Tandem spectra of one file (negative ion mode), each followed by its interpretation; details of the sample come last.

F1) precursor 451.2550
59.0138 100 C2H3O2-
61.9883 9
71.0138 19 C3H3O2-
73.0294 8 C3H5O2-
75.0089 7
83.0139 4
85.0293 8 C4H5O2-
89.0242 7 C3H5O3-
99.0087 3
101.0244 21 C4H5O3-
113.0244 13 C5H5O3-
161.0459 7 C6H9O5-
229.1811 3
391.2343 82 C19H35O8- (C2H4O2 lost)
Annotation?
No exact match. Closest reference: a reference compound, CC(O)CCC1C(COC2OC(CO)C(O)C(O)C2O)CC(O)CC1(C)C ([M+HCOO]- 437.2392), shifted by +14.0157 (+CH2). Ion C21H39O10-, neutral C20H38O8. Most simply one more CH2 (methylated form or homolog), position undetermined. CE 27.5.

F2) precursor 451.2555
59.0138 100 C2H3O2-
71.0138 7 C3H3O2-
73.0295 3 C3H5O2-
85.0295 4 C4H5O2-
89.0244 7 C3H5O3-
101.0242 5 C4H5O3-
113.0245 4 C5H5O3-
161.0455 3 C6H9O5-
191.0560 3
391.2355 21 C19H35O8- (C2H4O2 lost)
451.2556 18 C21H39O10- precursor
Identity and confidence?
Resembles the [M+HCOO]- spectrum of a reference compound (CC(O)CCC1C(COC2OC(CO)C(O)C(O)C2O)CC(O)CC1(C)C, m/z 437.2392); the precursor differs by +CH2. Ion C21H39O10-, neutral C20H38O8. Likely change: one more CH2 (methylated form or homolog). CE 27.5.

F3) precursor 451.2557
59.0138 95 C2H3O2-
71.0137 30 C3H3O2-
73.0294 7 C3H5O2-
85.0294 13 C4H5O2-
89.0244 20 C3H5O3-
99.0086 3
101.0244 29 C4H5O3-
113.0245 16 C5H5O3-
119.0352 2
159.0300 2 C6H7O5-
161.0460 12 C6H9O5-
179.0557 2
391.2343 100 C19H35O8- (C2H4O2 lost)
451.2563 6 C21H39O10- precursor
Which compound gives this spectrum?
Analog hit: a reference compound | CC(O)CCC1C(COC2OC(CO)C(O)C(O)C2O)CC(O)CC1(C)C | [M+HCOO]- | delta +14.0157 | +CH2. Likely C20H38O8, observed as [M+HCOO]-. Likely change: one more CH2 (methylated form or homolog). The link is tentative. CE 27.5.

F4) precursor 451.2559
59.0138 69 C2H3O2-
71.0138 18 C3H3O2-
73.0295 5 C3H5O2-
85.0296 6 C4H5O2-
89.0243 10 C3H5O3-
101.0243 21 C4H5O3-
113.0245 25 C5H5O3-
114.0279 5
119.0347 2
131.0711 10
161.0457 3 C6H9O5-
391.2342 100 C19H35O8- (C2H4O2 lost)
What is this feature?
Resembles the [M+HCOO]- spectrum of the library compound (CC(O)CCC1C(COC2OC(CO)C(O)C(O)C2O)CC(O)CC1(C)C, m/z 437.2392); the precursor differs by +CH2. So [M+HCOO]- of C20H38O8. Probably one more CH2 (methylated form or homolog); the site is not known. The formula is firmer than the structure. CE 27.5.

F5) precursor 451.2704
60.9930 5 CHO3-
61.9883 5
67.0190 10 C4H3O-
71.0136 2
87.0087 23 C3H3O3-
93.0344 84 C6H5O-
111.0452 16 C6H7O2-
152.9957 4
155.0352 2
173.0455 29 C7H9O5-
191.0560 19 C7H11O6-
277.2174 10 C18H29O2- (C7H10O5 lost)
391.1789 2
451.2706 100 C25H39O7- precursor
Identity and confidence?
Composition C25H39O7-; not identified further. Class: Organooxygen compounds. Estimated probability 1.00. CE 27.5.

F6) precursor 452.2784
78.9590 100 O3P-
96.9696 8 H2O4P-
152.9959 29 C3H6O5P-
171.0063 48 C3H8O6P-
378.2425 7 C18H37NO5P- (C3H6O2 lost)
452.2786 95 C21H43NO7P- precursor
What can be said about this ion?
C21H43NO7P-; most likely C21H44NO7P as [M-H]-. No structure assigned. Estimated probability 0.97. CE 27.5.
Possible structures for C21H44NO7P [M-H]- (probability): GPNAE 16:0, CCCCCCCCCCCCCCCC(=O)NCCOP(=O)(O)OCC(O)CO 0.36; CCCCCCCCCCCCCCCC(=O)C(CN)OP(=O)(O)OCC(O)CO 0.20; not listed 0.44

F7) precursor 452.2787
78.9590 100 O3P-
96.9695 8 H2O4P-
152.9959 32 C3H6O5P-
171.0065 50 C3H8O6P-
378.2399 5
452.2787 96 C21H43NO7P- precursor
Identity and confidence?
C21H43NO7P-; most likely C21H44NO7P as [M-H]-. No structure assigned. Estimated probability 0.97. CE 27.5.
Possible structures for C21H44NO7P [M-H]- (probability): GPNAE 16:0, CCCCCCCCCCCCCCCC(=O)NCCOP(=O)(O)OCC(O)CO 0.36; CCCCCCCCCCCCCCCC(=O)C(CN)OP(=O)(O)OCC(O)CO 0.20; not listed 0.44

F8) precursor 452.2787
78.9591 99 O3P-
96.9696 9 H2O4P-
152.9959 34 C3H6O5P-
171.0064 49 C3H8O6P-
378.2414 5 C18H37NO5P- (C3H6O2 lost)
452.2790 100 C21H43NO7P- precursor
Identity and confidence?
C21H43NO7P-; most likely C21H44NO7P as [M-H]-. No structure assigned. Estimated probability 0.97. CE 27.5.
Possible structures for C21H44NO7P [M-H]- (probability): GPNAE 16:0, CCCCCCCCCCCCCCCC(=O)NCCOP(=O)(O)OCC(O)CO 0.36; CCCCCCCCCCCCCCCC(=O)C(CN)OP(=O)(O)OCC(O)CO 0.20; not listed 0.44

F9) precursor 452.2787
78.9590 100 O3P-
96.9696 9 H2O4P-
152.9959 36 C3H6O5P-
171.0064 48 C3H8O6P-
378.2408 5 C18H37NO5P- (C3H6O2 lost)
452.2784 97 C21H43NO7P- precursor
Identity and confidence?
C21H43NO7P-; most likely C21H44NO7P as [M-H]-. No structure assigned. Estimated probability 0.97. CE 27.5.
Possible structures for C21H44NO7P [M-H]- (probability): GPNAE 16:0, CCCCCCCCCCCCCCCC(=O)NCCOP(=O)(O)OCC(O)CO 0.36; CCCCCCCCCCCCCCCC(=O)C(CN)OP(=O)(O)OCC(O)CO 0.20; not listed 0.44

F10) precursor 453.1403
59.0138 22 C2H3O2-
71.0138 9 C3H3O2-
134.0372 35 C8H6O2-•
149.0608 14 C9H9O2-
160.0166 47
175.0399 100 C10H7O3-
176.0474 16 C10H8O3-•
191.0711 33 C11H11O3-
193.0506 68 C10H9O4-
235.0611 56 C12H11O5-
265.0714 38 C13H13O6- (C8H12O5 lost)
295.0823 55 C14H15O7- (C7H10O4 lost)
355.1037 12 C16H19O9- (C5H6O2 lost)
453.1396 32 C21H25O11- precursor
Which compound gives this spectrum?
C21H25O11-; most likely C21H26O11 as [M-H]-. No structure assigned. Estimated probability 0.99. CE 27.5.
Possible structures for C21H26O11 [M-H]- (probability): COc1cc(C=CC(=O)OCC2OC(OC3COC(=O)C3C)C(O)C(O)C2O)ccc1O (in silico) 0.13; not listed 0.87

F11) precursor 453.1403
97.0293 2
115.0401 7 C5H7O3-
177.0193 6 C9H5O4-
178.0271 98 C9H6O4-•
193.0507 100 C10H9O4-
453.1397 45 C21H25O11- precursor
Identity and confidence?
C21H25O11-; most likely C21H26O11 as [M-H]-. No structure assigned. Estimated probability 0.91. CE 27.5.

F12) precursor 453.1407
134.0374 65 C8H6O2-•
149.0607 39 C9H9O2-
178.0272 28 C9H6O4-•
193.0507 100 C10H9O4-
Best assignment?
C21H25O11-; most likely C21H26O11 as [M-H]-. No structure assigned. Estimated probability 0.79. CE 27.5.

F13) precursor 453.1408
59.0138 18 C2H3O2-
134.0374 32 C8H6O2-•
149.0609 15 C9H9O2-
160.0166 26
161.0243 26 C9H5O3-
175.0401 70 C10H7O3-
176.0477 27 C10H8O3-•
191.0715 66 C11H11O3-
193.0507 88 C10H9O4-
207.0665 26 C11H11O4-
235.0613 100 C12H11O5-
265.0721 20 C13H13O6- (C8H12O5 lost)
295.0822 23 C14H15O7- (C7H10O4 lost)
453.1407 99 C21H25O11- precursor
Identity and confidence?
C21H25O11-; most likely C21H26O11 as [M-H]-. No structure assigned. Class: Cinnamic acids and derivatives. Estimated probability 0.99. CE 27.5.
Possible structures for C21H26O11 [M-H]- (probability): COc1cc(C=CC(=O)OCC2OC(OC3COC(=O)C3C)C(O)C(O)C2O)ccc1O (in silico) 0.13; not listed 0.87

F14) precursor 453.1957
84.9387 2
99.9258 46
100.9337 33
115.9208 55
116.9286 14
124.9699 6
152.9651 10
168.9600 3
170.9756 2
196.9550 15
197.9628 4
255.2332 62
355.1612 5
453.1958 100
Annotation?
Not annotated. CE 27.5.

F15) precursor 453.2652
202.1001 5
267.1394 8 C18H19O2- (C10H18O3 lost)
269.1201 3
270.1634 6
285.1500 41 C18H21O3- (C10H16O2 lost)
297.1506 9 C19H21O3- (C9H16O2 lost)
339.2330 10 C23H31O2- (C5H6O3 lost)
381.2775 5
391.2653 7 C27H35O2- (CH2O3 lost)
409.2752 100 C27H37O3- (CO2 lost)
453.2650 24 C28H37O5- precursor
Identity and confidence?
C28H37O5-; most likely C28H38O5 as [M-H]-. No structure assigned. Estimated probability 0.99. CE 27.5.

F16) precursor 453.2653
135.0453 28 C8H7O2-
146.0374 11 C9H6O2-•
159.0450 8 C10H7O2-
188.0844 16 C12H12O2-•
189.0922 24 C12H13O2-
216.0791 11 C13H12O3-•
217.0874 20 C13H13O3-
257.1546 9 C17H21O2- (C11H16O3 lost)
258.1624 10 C17H22O2-•
312.2109 15 C21H28O2-•
340.2044 9 C22H28O3-•
381.2802 58 C26H37O2- (C2O3 lost)
409.2751 58 C27H37O3- (CO2 lost)
453.2654 100 C28H37O5- precursor
Annotation?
C28H37O5-; most likely C28H38O5 as [M-H]-. No structure assigned. Estimated probability 0.98. CE 27.5.

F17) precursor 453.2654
135.0451 4 C8H7O2-
163.0400 6 C9H7O3-
189.0924 4 C12H13O2-
216.0788 8 C13H12O3-•
217.0871 73 C13H13O3-
218.0952 5
229.0869 4 C14H13O3-
271.1345 8 C17H19O3- (C11H18O2 lost)
272.1414 5
286.1582 11 C18H22O3-•
287.1656 22 C18H23O3- (C10H14O2 lost)
340.2045 10 C22H28O3-•
409.2755 46 C27H37O3- (CO2 lost)
453.2652 100 C28H37O5- precursor
What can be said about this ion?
C28H37O5-; most likely C28H38O5 as [M-H]-. No structure assigned. Estimated probability 0.96. CE 27.5.

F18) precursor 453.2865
93.0346 4
111.0451 4
155.0351 3
173.0455 7 C7H9O5-
279.2331 100 C18H31O2- (C7H10O5 lost)
453.2862 19 C25H41O7- precursor
Identity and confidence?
C25H41O7-; most likely C25H42O7 as [M-H]-. No structure assigned. Estimated probability 0.98. CE 27.5.

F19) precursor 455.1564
59.0138 10 C2H3O2-
71.0138 6 C3H3O2-
89.0244 5 C3H5O3-
134.0374 63 C8H6O2-•
136.0163 4
147.0454 4 C9H7O2-
148.0526 8 C9H8O2-•
149.0607 11 C9H9O2-
160.0166 32
162.0323 6
175.0400 69 C10H7O3-
177.0557 12 C10H9O3-
193.0509 61 C10H9O4-
455.1570 100 C21H27O11- precursor
Annotation?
C21H27O11-; most likely C21H28O11 as [M-H]-. No structure assigned. Estimated probability 0.98. CE 27.5.

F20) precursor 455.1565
59.0138 47 C2H3O2-
71.0139 4 C3H3O2-
115.0401 19 C5H7O3-
117.0342 5 C8H5O-
127.0399 5 C6H7O3-
134.0374 100 C8H6O2-•
149.0607 18 C9H9O2-
160.0168 18
175.0401 35 C10H7O3-
193.0507 82 C10H9O4-
195.0666 24 C10H11O4-
217.0350 5 C8H9O7-
235.0609 7 C12H11O5-
455.1559 89 C21H27O11- precursor
Annotation?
C21H27O11-; most likely C21H28O11 as [M-H]-. No structure assigned. Estimated probability 0.96. CE 27.5.

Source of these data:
Species named by the depositors: Coptis chinensis
Acquired on: Q Exactive
Data set: Reference metabolome of Coptis chinensis, several tissues, redundant spectra removed
